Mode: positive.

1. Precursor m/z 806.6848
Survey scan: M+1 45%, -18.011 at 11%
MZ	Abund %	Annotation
264.2680	100	C18H34N+
278.2838	30	C19H36N+
184.0730	16	C9H12O4+•
626.6219	15
252.2679	8	C17H34N+
628.6376	8	C43H82NO+
644.6331	8	C43H82NO2+
282.2787	7	C18H36NO+
262.2525	4	C18H32N+
266.2835	4
763.5593	3
164.0081	3
614.6230	3
292.2996	2
296.2941	2
250.2531	2
185.0770	2
ID: Likely formula C49H93NO8 ([M+H-H2O]+, ion C49H92NO7+). Estimated probability 0.92. RT 13.6 min. Energy setting: 25.

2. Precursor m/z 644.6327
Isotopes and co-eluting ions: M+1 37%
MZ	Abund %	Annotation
264.2680	100	C18H34N+
278.2837	31	C19H36N+
282.2787	16	C18H36NO+
252.2682	10	C17H34N+
626.6224	8	C43H80NO+
262.2520	5
296.2941	5	C19H38NO+
266.2835	4
250.2519	3
292.2985	2
614.6257	2
95.0858	2
ID: ceramide; Cer 43:2;O2; C43H83NO3; [M+H-H2O]+. RT 13.6 min. Energy setting: 25.

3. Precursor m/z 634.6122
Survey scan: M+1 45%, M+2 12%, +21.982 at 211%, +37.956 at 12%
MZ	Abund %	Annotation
264.2680	100	C18H34N+
250.2523	84	C17H32N+
265.2715	22
616.6025	20	C41H78NO2+
282.2788	14	C18H36NO+
268.2627	13
252.2681	11	C17H34N+
238.2525	7	C16H32N+
598.5900	7
266.2745	6
283.2820	3
586.5929	2
ID: [M+H]+ of Cer 41:2;O2, C41H79NO3 (rule-based lipid annotation). RT 13.5 min. Energy setting: 25.

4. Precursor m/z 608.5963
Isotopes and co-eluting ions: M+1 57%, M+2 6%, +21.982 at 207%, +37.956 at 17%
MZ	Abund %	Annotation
250.2524	100	C17H32N+
264.2682	39	C18H34N+
590.5860	19	C39H76NO2+
236.2368	14	C16H30N+
268.2629	14	C17H34NO+
496.2682	12
238.2524	11	C16H32N+
572.5743	6
552.3311	6
282.2782	5
252.2683	4
495.2651	3
440.2061	3
254.2474	2
560.5788	2
278.2828	2
340.3584	2
ID: ceramide; Cer 39:1;O2; C39H77NO3; [M+H]+. Sum composition; the individual chains are not resolved. RT 13.6 min. Energy setting: 25.

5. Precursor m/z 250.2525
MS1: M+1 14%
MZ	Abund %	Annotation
250.2523	100	C17H32N+ precursor
82.0656	2	C5H8N+
232.1330	1
ID: Composition C17H32N+; not identified further. Possibly formed in the source. Estimated probability 0.96. RT 13.5 min. Energy setting: 25.

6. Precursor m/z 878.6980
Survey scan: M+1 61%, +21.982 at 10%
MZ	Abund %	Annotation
184.0729	100	C5H15NO4P+
878.7015	9	C52H97NO7P+ precursor
86.0968	3
ID: [M+H]+ of PC O-44:5, C52H96NO7P. Estimated probability 0.98. RT 13.5 min. Energy setting: 25.

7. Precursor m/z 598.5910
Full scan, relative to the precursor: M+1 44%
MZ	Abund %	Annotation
250.2523	100	C17H32N+
264.2680	57	C18H34N+
598.5909	20	C41H76NO+ precursor
ID: Likely formula C41H79NO3 ([M+H-2H2O]+, ion C41H76NO+). Likely class: Sphingolipids. Estimated probability 0.92. RT 13.6 min. Energy setting: 25.

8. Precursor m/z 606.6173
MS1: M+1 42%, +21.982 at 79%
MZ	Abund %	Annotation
606.6187	100	C40H80NO2+ precursor
340.3568	11	C22H46NO+
284.2943	8	C18H38NO+
266.2834	4
495.2648	3
588.6064	3
95.0858	2	C7H11+
81.0703	2	C6H9+
97.1014	2	C7H13+
551.3271	1
109.1013	1	C8H13+
83.0860	1	C6H11+
439.2015	1
85.1012	1	C6H13+
123.1166	1	C9H15+
ID: Composition C40H80NO2+; not identified further. Likely class: Sphingolipids. Estimated probability 0.99. RT 13.5 min. Energy setting: 25.

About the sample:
Sample origin: Homo sapiens
Instrument: ABI Sciex 6600 TripleTOF
Strain: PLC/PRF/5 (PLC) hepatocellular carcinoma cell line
Material: Cultured cells
Genotype: wild type
Run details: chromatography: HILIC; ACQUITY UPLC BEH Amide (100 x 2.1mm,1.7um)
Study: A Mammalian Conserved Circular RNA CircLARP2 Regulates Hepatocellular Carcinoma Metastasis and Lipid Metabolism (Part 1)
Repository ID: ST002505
